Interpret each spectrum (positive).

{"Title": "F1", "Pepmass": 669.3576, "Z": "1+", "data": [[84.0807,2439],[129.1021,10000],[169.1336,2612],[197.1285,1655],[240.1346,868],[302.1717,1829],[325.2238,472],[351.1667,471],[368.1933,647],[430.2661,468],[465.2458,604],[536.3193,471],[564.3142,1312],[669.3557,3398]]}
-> Main product ions: 197.1285 C10H17N2O2+, 169.1336 C9H17N2O+, 129.1021 C6H13N2O+, 84.0807 C5H10N+. Likely formula C29H48N8O10 ([M+H]+, ion C29H49N8O10+). Likely class: Polypeptides. Retention 1.6 min.
Possible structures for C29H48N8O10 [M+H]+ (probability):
  CC(C)C(NC(=O)C1CCCN1C(=O)C(CCCCN)NC(=O)C(CCC(N)=O)NC(=O)C1CCC(=O)N1)C(=O)NC(CO)C(=O)O (in silico), p=0.16
  not listed, p=0.84

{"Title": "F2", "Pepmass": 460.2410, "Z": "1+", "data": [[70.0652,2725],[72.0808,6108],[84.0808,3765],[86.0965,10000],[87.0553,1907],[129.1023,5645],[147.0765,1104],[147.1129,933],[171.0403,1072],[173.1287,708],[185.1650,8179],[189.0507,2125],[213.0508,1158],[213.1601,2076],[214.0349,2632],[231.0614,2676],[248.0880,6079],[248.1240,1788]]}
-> Likely formula C19H33N5O8 ([M+H]+, ion C19H34N5O8+). Likely class: Polypeptides. Retention 1.6 min.

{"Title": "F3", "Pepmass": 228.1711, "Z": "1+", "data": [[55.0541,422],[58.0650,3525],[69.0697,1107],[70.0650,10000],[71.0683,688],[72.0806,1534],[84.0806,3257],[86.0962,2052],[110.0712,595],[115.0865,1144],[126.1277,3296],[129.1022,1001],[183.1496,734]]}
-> Peaks explained: 126.1277 C8H16N+, 70.0650 C4H8N+, 58.0650 C3H8N+. The ion is C11H22N3O2+. Retention 1.7 min.

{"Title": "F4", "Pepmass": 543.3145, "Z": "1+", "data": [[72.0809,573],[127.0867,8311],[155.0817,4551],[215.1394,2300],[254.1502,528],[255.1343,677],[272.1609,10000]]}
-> The ion is C24H43N6O8+. Likely class: Polypeptides. Retention 1.7 min.

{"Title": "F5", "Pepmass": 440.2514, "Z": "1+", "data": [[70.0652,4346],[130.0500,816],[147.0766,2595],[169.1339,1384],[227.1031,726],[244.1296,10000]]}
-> Likely formula C20H33N5O6 ([M+H]+, ion C20H34N5O6+). Likely class: Polypeptides. Retention 1.8 min.
Possible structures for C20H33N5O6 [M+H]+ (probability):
  CC(C)C(NC(=O)C1CCCN1)C(=O)N1CCCC1C(=O)NC(CCC(N)=O)C(=O)O (in silico), p=0.22
  not listed, p=0.78

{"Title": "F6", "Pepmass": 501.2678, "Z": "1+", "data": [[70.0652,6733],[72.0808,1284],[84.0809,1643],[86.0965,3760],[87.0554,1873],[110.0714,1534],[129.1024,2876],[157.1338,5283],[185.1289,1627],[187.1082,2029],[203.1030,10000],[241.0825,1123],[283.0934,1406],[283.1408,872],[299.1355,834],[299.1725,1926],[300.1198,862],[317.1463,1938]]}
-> Likely formula C21H36N6O8 ([M+H]+, ion C21H37N6O8+). Likely class: Polypeptides. Retention 1.8 min.
Possible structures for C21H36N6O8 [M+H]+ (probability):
  CC(C)CC(NC(=O)C(C)N)C(=O)NC(CC(N)=O)C(=O)N1CCCC1C(=O)NC(CO)C(=O)O (in silico), p=0.16
  CC(C)CC(NC(=O)C(C)N)C(=O)NC(CC(N)=O)C(=O)NC(CO)C(=O)N1CCCC1C(=O)O, p=0.03
  not listed, p=0.81

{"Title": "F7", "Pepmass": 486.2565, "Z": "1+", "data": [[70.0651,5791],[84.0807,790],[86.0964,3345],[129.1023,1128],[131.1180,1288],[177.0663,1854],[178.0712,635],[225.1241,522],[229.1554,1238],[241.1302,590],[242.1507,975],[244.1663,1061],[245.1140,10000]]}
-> Assigned ions: 245.1140 C10H17N2O5+, 229.1554 C11H21N2O3+, 177.0663 C9H9N2O2+, 131.1180 C6H15N2O+, 86.0964 C5H12N+, 70.0651 C4H8N+. The ion is C21H36N5O8+. Retention 1.8 min.

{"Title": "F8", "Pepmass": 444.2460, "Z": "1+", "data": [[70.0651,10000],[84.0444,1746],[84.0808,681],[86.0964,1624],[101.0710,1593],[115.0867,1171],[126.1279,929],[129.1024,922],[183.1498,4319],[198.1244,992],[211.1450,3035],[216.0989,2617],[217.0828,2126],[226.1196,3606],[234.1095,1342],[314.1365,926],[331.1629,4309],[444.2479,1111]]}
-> Fragments: 183.1498 C10H19N2O+, 70.0651 C4H8N+. Likely formula C19H33N5O7 ([M+H]+, ion C19H34N5O7+). Likely class: Polypeptides. Retention 1.8 min.

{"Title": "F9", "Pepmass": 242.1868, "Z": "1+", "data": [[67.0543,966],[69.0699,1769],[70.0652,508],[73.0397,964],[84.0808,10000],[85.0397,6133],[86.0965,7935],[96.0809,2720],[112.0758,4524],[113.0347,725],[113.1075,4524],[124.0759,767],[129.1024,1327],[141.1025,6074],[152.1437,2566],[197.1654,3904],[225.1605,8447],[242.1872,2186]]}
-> Likely formula C12H23N3O2 ([M+H]+, ion C12H24N3O2+). Retention 1.8 min.
Possible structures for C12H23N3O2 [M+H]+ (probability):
  3-(4-aminobutyl)-6-(2-methylpropyl)piperazine-2,5-dione, CC(C)CC1NC(=O)C(CCCCN)NC1=O, p=0.34
  3-(4-aminobutyl)-6-[(2S)-butan-2-yl]piperazine-2,5-dione, CCC(C)C1NC(=O)C(CCCCN)NC1=O (in silico), p=0.12
  not listed, p=0.54

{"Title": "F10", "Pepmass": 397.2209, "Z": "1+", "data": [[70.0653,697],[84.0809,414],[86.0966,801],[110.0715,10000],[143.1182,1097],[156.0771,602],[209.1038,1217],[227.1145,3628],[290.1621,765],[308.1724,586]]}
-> Likely formula C17H28N6O5 ([M+H]+, ion C17H29N6O5+). Likely class: Polypeptides. Retention 1.9 min.
Possible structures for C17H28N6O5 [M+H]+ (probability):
  CC(C)CC(NC(=O)CN)C(=O)NC(Cc1cnc[nH]1)C(=O)NC(C)C(=O)O (in silico), p=0.12
  CCC(C)C(NC(=O)CN)C(=O)NC(Cc1cnc[nH]1)C(=O)NC(C)C(=O)O (in silico), p=0.10
  not listed, p=0.78

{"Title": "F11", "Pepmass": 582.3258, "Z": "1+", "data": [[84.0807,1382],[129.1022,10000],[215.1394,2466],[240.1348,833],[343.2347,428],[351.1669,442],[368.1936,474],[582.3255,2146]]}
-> Likely formula C26H43N7O8 ([M+H]+, ion C26H44N7O8+). Likely class: Polypeptides. Retention 1.9 min.

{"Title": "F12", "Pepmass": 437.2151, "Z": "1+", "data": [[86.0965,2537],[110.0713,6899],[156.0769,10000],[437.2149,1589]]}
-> The ion is C19H29N6O6+. Likely class: Polypeptides. Retention 1.9 min.

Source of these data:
Organism or sample type: Escherichia coli
Mass spectrometer: Orbitrap ID-X
Medium: LB
Method: Orbitrap ID-X LC-MS/MS
Extract: XAD resin
Dataset: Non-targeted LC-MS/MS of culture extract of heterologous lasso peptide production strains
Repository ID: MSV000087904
